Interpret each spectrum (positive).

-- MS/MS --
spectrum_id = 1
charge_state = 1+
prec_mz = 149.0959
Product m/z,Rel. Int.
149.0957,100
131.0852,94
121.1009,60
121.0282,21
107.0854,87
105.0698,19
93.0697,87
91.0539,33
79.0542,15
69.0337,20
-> Composition C10H13O+; not identified further. Confidence 1.00. Eluted at 6.1 min.

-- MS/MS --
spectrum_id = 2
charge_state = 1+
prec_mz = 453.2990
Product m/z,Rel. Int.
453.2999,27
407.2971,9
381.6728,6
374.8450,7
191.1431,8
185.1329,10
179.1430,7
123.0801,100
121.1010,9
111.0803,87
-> Fragment formulas: 123.0801 C8H11O+, 111.0803 C7H11O+. Composition C29H41O4+; not identified further. Confidence 0.99. Eluted at 6.1 min.

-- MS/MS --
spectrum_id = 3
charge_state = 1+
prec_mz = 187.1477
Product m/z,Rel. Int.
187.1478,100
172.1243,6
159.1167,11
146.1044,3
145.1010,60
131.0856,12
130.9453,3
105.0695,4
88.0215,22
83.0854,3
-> Composition C14H19+; not identified further. Confidence 1.00. Eluted at 6.1 min.

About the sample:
Organism: Mus musculus
Acquired on: Q Exactive
Latitude and longitude as deposited: 42.06 N, 87.67 W
Sleep: ad libitum
Strain: C57BL/6N
Material: stool
Treatment: MV
Time: surgery
Method: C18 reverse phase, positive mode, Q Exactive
Extract: methanol-water (1:1)
Study: ONR Primary - Stool
Accession: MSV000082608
